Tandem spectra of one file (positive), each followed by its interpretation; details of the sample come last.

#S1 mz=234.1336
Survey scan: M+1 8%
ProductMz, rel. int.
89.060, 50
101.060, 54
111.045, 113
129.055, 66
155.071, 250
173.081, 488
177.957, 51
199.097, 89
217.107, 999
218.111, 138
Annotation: Main product ions: 217.107 C10H17O5+, 173.081 C8H13O4+, 155.071 C8H11O3+. Ion formula C10H20NO5+; adduct and structure open. Eluted at 836 s. Energy setting: 30.

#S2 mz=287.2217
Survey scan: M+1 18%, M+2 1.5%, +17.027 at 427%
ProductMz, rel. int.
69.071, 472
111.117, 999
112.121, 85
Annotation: Fragment formulas: 111.117 C8H15+, 69.071 C5H9+. Best structure, with high confidence: 2,2,4-Trimethyl-1,3-pentadienol diisobutyrate, CC(C)C(=O)OCC(C)(C)C(OC(=O)C(C)C)C(C)C (C16H30O4, [M+H]+). Class: Carboxylic acids and derivatives. Eluted at 841 s. Energy setting: 30.
Ranked candidates for C16H30O4 [M+H]+: 2,2,4-Trimethyl-1,3-pentadienol diisobutyrate, CC(C)C(=O)OCC(C)(C)C(OC(=O)C(C)C)C(C)C: 0.93; other: 0.07

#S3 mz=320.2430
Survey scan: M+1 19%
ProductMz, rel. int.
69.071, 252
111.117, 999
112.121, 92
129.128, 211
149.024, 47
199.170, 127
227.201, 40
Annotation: Ion C16H34NO5+, likely [M+NH4]+ of C16H30O5; structure open. Eluted at 843 s. Energy setting: 30.

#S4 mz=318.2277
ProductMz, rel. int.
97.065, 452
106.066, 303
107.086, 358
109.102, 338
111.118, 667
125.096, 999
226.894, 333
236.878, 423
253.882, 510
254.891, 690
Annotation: Ion formula C16H32NO5+; adduct and structure open. Eluted at 845 s. Energy setting: 30.

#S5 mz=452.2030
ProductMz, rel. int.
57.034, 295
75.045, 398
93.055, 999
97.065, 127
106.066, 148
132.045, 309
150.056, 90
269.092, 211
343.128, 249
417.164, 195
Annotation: Assigned ions: 132.045 C8H6NO+, 93.055 C3H9O3+, 75.045 C3H7O2+. Ion C21H30N3O8+, likely [M+NH4]+ of C21H26N2O8; structure open. Class: Benzene and substituted derivatives. Eluted at 851 s. Energy setting: 30.
Ranked candidates for C21H26N2O8 [M+NH4]+: O=C(Nc1ccc(Cc2ccc(NC(=O)OCC(O)CO)cc2)cc1)OCC(O)CO (in silico): 0.21; O=C(Nc1ccc(Cc2ccc(NC(=O)OC(CO)CO)cc2)cc1)OC(CO)CO: 0.06; other: 0.73

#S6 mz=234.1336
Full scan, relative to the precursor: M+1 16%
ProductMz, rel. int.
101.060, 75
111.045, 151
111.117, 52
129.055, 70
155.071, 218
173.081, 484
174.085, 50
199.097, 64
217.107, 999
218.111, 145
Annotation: Ion formula C10H20NO5+; adduct and structure open. Eluted at 855 s. Energy setting: 30.

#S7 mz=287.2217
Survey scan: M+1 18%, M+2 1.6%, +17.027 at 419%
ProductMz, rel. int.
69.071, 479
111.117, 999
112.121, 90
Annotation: Best structure, with high confidence: 2,2,4-Trimethyl-1,3-pentadienol diisobutyrate, CC(C)C(=O)OCC(C)(C)C(OC(=O)C(C)C)C(C)C (C16H30O4, [M+H]+). Class: Carboxylic acids and derivatives. Eluted at 858 s. Energy setting: 30.
Ranked candidates for C16H30O4 [M+H]+: 2,2,4-Trimethyl-1,3-pentadienol diisobutyrate, CC(C)C(=O)OCC(C)(C)C(OC(=O)C(C)C)C(C)C: 0.93; other: 0.07

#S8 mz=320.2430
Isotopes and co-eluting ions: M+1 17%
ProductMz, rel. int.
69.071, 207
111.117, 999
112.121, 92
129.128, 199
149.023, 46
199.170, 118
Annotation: Ion C16H34NO5+, likely [M+NH4]+ of C16H30O5; structure open. Eluted at 860 s. Energy setting: 30.

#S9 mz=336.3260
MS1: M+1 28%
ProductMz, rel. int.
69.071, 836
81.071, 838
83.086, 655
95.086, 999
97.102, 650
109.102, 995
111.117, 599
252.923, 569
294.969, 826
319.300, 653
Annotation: Ion formula C22H42NO+; adduct and structure open. Eluted at 869 s. Energy setting: 30.

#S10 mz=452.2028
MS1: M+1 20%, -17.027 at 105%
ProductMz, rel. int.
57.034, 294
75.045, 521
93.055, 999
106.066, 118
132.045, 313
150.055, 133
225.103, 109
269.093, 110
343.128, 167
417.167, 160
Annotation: Ion C21H30N3O8+, likely [M+NH4]+ of C21H26N2O8; structure open. Class: Benzene and substituted derivatives. Eluted at 869 s. Energy setting: 30.
Ranked candidates for C21H26N2O8 [M+NH4]+: O=C(Nc1ccc(Cc2ccc(NC(=O)OCC(O)CO)cc2)cc1)OCC(O)CO (in silico): 0.21; O=C(Nc1ccc(Cc2ccc(NC(=O)OC(CO)CO)cc2)cc1)OC(CO)CO: 0.06; other: 0.73

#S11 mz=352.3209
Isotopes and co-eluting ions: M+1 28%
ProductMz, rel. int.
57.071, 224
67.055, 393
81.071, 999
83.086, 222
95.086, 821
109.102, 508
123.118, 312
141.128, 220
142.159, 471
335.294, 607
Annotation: Fragment formulas: 123.118 C9H15+, 109.102 C8H13+, 95.086 C7H11+, 81.071 C6H9+, 67.055 C5H7+, 57.071 C4H9+. Ion formula C22H42NO2+; adduct and structure open. Class: Fatty Acyls. Eluted at 871 s. Energy setting: 30.

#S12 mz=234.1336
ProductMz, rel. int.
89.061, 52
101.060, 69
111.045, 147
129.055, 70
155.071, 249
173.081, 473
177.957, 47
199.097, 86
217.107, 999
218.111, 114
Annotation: Ion formula C10H20NO5+; adduct and structure open. Eluted at 873 s. Energy setting: 30.

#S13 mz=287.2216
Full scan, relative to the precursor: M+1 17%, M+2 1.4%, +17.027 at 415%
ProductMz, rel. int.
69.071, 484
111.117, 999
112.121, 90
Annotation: Fragments: 111.117 C8H15+, 69.071 C5H9+. [M+H]+ of 2,2,4-Trimethyl-1,3-pentadienol diisobutyrate (C16H30O4); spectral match. CC(C)C(=O)OCC(C)(C)C(OC(=O)C(C)C)C(C)C. (Organic acids and derivatives > Carboxylic acids and derivatives). Eluted at 875 s. Energy setting: 30.

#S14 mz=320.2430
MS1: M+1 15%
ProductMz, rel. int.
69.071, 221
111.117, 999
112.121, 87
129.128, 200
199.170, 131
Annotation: Ion C16H34NO5+, likely [M+NH4]+ of C16H30O5; structure open. Eluted at 877 s. Energy setting: 30.

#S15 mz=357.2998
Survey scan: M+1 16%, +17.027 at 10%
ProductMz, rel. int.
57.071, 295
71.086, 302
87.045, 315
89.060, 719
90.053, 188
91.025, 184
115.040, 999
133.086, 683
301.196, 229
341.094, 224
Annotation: Assigned ions: 115.040 C5H7O3+, 87.045 C4H7O2+, 71.086 C5H11+, 57.071 C4H9+. Ion C21H41O4+, likely [M+H]+ of C21H40O4; structure open. Class: Fatty Acyls. Eluted at 879 s. Energy setting: 30.
Ranked candidates for C21H40O4 [M+H]+: 5-hexadecoxy-5-oxopentanoic acid, CCCCCCCCCCCCCCCCOC(=O)CCCC(=O)O: 0.14; bis(2-ethylhexyl) pentanedioate, CCCCC(CC)COC(=O)CCCC(=O)OCC(CC)CCCC: 0.07; other: 0.79

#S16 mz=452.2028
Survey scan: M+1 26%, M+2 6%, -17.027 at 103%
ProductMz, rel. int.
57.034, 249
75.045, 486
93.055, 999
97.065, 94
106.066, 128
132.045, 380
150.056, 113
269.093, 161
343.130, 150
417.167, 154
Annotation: Assigned ions: 132.045 C8H6NO+, 93.055 C3H9O3+, 75.045 C3H7O2+. Ion C21H30N3O8+, likely [M+NH4]+ of C21H26N2O8; structure open. Class: Benzene and substituted derivatives. Eluted at 887 s. Energy setting: 30.
Ranked candidates for C21H26N2O8 [M+NH4]+: O=C(Nc1ccc(Cc2ccc(NC(=O)OCC(O)CO)cc2)cc1)OCC(O)CO (in silico): 0.21; O=C(Nc1ccc(Cc2ccc(NC(=O)OC(CO)CO)cc2)cc1)OC(CO)CO: 0.06; other: 0.73

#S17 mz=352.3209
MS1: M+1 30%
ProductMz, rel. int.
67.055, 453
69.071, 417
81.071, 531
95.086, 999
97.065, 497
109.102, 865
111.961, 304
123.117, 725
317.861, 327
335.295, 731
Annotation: Ion formula C22H42NO2+; adduct and structure open. Eluted at 889 s. Energy setting: 30.

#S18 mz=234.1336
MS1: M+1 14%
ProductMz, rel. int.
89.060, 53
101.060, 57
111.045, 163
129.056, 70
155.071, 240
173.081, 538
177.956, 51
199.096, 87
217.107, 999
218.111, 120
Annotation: Ion formula C10H20NO5+; adduct and structure open. Eluted at 891 s. Energy setting: 30.

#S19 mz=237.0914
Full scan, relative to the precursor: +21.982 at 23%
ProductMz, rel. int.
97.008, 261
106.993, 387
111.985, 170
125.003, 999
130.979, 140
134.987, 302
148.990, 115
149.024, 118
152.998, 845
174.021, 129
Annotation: No annotation. Eluted at 891 s. Energy setting: 30.

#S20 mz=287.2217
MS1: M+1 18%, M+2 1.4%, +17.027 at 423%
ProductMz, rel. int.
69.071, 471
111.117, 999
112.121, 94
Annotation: Assigned ions: 111.117 C8H15+, 69.071 C5H9+. Best structure, with high confidence: 2,2,4-Trimethyl-1,3-pentadienol diisobutyrate, CC(C)C(=O)OCC(C)(C)C(OC(=O)C(C)C)C(C)C (C16H30O4, [M+H]+). Class: Carboxylic acids and derivatives. Eluted at 893 s. Energy setting: 30.
Ranked candidates for C16H30O4 [M+H]+: 2,2,4-Trimethyl-1,3-pentadienol diisobutyrate, CC(C)C(=O)OCC(C)(C)C(OC(=O)C(C)C)C(C)C: 0.93; other: 0.07

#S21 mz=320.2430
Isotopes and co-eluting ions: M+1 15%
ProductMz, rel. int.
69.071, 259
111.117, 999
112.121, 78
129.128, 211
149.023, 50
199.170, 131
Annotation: Ion C16H34NO5+, likely [M+NH4]+ of C16H30O5; structure open. Eluted at 895 s. Energy setting: 30.

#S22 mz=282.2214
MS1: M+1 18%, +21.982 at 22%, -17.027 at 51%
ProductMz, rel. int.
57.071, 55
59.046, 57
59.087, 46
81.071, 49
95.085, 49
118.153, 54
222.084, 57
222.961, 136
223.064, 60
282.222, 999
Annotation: No confident match or formula. Eluted at 899 s. Energy setting: 30.

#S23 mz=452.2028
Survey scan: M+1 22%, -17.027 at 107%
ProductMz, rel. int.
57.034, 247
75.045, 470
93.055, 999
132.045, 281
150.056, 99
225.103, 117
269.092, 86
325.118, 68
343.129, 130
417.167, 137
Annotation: Ion C21H30N3O8+, likely [M+NH4]+ of C21H26N2O8; structure open. Class: Benzene and substituted derivatives. Eluted at 904 s. Energy setting: 30.
Ranked candidates for C21H26N2O8 [M+NH4]+: O=C(Nc1ccc(Cc2ccc(NC(=O)OCC(O)CO)cc2)cc1)OCC(O)CO (in silico): 0.21; O=C(Nc1ccc(Cc2ccc(NC(=O)OC(CO)CO)cc2)cc1)OC(CO)CO: 0.06; other: 0.73

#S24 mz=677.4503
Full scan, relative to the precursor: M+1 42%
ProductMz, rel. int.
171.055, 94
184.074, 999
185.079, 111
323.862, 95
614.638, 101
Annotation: Unknown. Eluted at 907 s. Energy setting: 30.

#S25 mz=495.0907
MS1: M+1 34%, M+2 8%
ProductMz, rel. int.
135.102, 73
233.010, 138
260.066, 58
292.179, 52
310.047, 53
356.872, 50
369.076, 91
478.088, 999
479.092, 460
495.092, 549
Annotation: Unassigned. Eluted at 907 s. Energy setting: 30.

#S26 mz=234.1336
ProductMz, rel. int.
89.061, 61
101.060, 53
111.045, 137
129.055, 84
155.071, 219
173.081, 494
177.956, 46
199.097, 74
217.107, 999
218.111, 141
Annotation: Ion formula C10H20NO5+; adduct and structure open. Eluted at 910 s. Energy setting: 30.

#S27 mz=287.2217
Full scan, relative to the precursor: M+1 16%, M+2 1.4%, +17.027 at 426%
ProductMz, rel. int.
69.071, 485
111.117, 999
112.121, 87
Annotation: [M+H]+, C16H30O4, CC(C)(COC(=O)C(C)C)C(OC(=O)C(C)C)C(C)C, 2,2,4-Trimethyl-1,3-pentadienol diisobutyrate [level 2]. Class: Carboxylic acids and derivatives. Eluted at 911 s. Energy setting: 30.

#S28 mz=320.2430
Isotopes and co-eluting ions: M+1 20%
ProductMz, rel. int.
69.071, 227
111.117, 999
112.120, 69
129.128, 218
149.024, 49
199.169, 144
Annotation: Main product ions: 129.128 C8H17O+, 111.117 C8H15+, 69.071 C5H9+. Ion C16H34NO5+, likely [M+NH4]+ of C16H30O5; structure open. Eluted at 911 s. Energy setting: 30.

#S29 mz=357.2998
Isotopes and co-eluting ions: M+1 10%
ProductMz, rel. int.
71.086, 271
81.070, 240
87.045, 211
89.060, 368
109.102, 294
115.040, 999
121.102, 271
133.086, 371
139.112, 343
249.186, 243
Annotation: Ion C21H41O4+, likely [M+H]+ of C21H40O4; structure open. Class: Fatty Acyls. Eluted at 913 s. Energy setting: 30.
Ranked candidates for C21H40O4 [M+H]+: 5-hexadecoxy-5-oxopentanoic acid, CCCCCCCCCCCCCCCCOC(=O)CCCC(=O)O: 0.07; bis(2-ethylhexyl) pentanedioate, CCCCC(CC)COC(=O)CCCC(=O)OCC(CC)CCCC: 0.03; other: 0.90

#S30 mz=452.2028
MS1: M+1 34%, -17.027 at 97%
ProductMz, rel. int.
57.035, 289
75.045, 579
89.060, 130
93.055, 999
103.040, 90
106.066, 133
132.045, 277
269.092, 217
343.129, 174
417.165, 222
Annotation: Fragments: 93.055 C3H9O3+, 75.045 C3H7O2+, 57.035 C3H5O+. Ion C21H30N3O8+, likely [M+NH4]+ of C21H26N2O8; structure open. Class: Benzene and substituted derivatives. Eluted at 921 s. Energy setting: 30.
Ranked candidates for C21H26N2O8 [M+NH4]+: O=C(Nc1ccc(Cc2ccc(NC(=O)OCC(O)CO)cc2)cc1)OCC(O)CO (in silico): 0.21; O=C(Nc1ccc(Cc2ccc(NC(=O)OC(CO)CO)cc2)cc1)OC(CO)CO: 0.06; other: 0.73

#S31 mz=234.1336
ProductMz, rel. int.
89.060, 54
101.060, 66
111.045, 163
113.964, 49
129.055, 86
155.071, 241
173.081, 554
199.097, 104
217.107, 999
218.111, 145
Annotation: Ion formula C10H20NO5+; adduct and structure open. Eluted at 927 s. Energy setting: 30.

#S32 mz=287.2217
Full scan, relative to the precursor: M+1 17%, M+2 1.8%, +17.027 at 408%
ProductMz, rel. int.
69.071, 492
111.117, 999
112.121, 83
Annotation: Best structure, with high confidence: 2,2,4-Trimethyl-1,3-pentadienol diisobutyrate, CC(C)C(=O)OCC(C)(C)C(OC(=O)C(C)C)C(C)C (C16H30O4, [M+H]+). Class: Carboxylic acids and derivatives. Eluted at 928 s. Energy setting: 30.
Ranked candidates for C16H30O4 [M+H]+: 2,2,4-Trimethyl-1,3-pentadienol diisobutyrate, CC(C)C(=O)OCC(C)(C)C(OC(=O)C(C)C)C(C)C: 0.93; other: 0.07

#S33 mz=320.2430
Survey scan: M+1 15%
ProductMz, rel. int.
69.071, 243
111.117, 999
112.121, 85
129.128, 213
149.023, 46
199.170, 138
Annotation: Ion C16H34NO5+, likely [M+NH4]+ of C16H30O5; structure open. Eluted at 929 s. Energy setting: 30.

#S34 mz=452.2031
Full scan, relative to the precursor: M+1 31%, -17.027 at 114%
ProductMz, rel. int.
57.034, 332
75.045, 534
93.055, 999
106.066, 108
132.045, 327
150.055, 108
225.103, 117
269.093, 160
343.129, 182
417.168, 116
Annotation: Ion C21H30N3O8+, likely [M+NH4]+ of C21H26N2O8; structure open. Eluted at 938 s. Energy setting: 30.
Ranked candidates for C21H26N2O8 [M+NH4]+: O=C(Nc1ccc(Cc2ccc(NC(=O)OCC(O)CO)cc2)cc1)OCC(O)CO (in silico): 0.21; O=C(Nc1ccc(Cc2ccc(NC(=O)OC(CO)CO)cc2)cc1)OC(CO)CO: 0.06; other: 0.73

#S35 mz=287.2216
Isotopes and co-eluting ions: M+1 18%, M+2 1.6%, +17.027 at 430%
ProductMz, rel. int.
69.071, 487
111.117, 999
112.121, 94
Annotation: Main product ions: 111.117 C8H15+, 69.071 C5H9+. Putatively 2,2,4-Trimethyl-1,3-pentadienol diisobutyrate (C16H30O4, [M+H]+): CC(C)C(=O)OCC(C)(C)C(OC(=O)C(C)C)C(C)C. Class: Organic acids and derivatives / Carboxylic acids and derivatives. Eluted at 947 s. Energy setting: 30.

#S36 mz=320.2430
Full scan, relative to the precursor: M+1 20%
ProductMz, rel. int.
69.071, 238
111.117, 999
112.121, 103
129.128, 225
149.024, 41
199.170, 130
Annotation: Fragments: 111.117 C8H15+, 69.071 C5H9+. Ion C16H34NO5+, likely [M+NH4]+ of C16H30O5; structure open. Eluted at 947 s. Energy setting: 30.

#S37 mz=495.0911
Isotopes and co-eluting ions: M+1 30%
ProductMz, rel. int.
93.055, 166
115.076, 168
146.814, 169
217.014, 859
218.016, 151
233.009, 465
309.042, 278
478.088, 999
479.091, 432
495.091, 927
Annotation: Unknown. Eluted at 951 s. Energy setting: 30.

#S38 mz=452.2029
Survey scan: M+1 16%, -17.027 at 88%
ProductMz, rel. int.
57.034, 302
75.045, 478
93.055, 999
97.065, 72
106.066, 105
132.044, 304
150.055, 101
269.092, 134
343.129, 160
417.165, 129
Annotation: Ion C21H30N3O8+, likely [M+NH4]+ of C21H26N2O8; structure open. Class: Benzene and substituted derivatives. Eluted at 955 s. Energy setting: 30.
Ranked candidates for C21H26N2O8 [M+NH4]+: O=C(Nc1ccc(Cc2ccc(NC(=O)OCC(O)CO)cc2)cc1)OCC(O)CO (in silico): 0.21; O=C(Nc1ccc(Cc2ccc(NC(=O)OC(CO)CO)cc2)cc1)OC(CO)CO: 0.06; other: 0.73

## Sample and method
Source given for the study: Reticulitermes speratus
MS platform: Q Exactive
Run details: organism: Reticulitermes speratus; isolate: KF_MT552; tissue: King food
Repository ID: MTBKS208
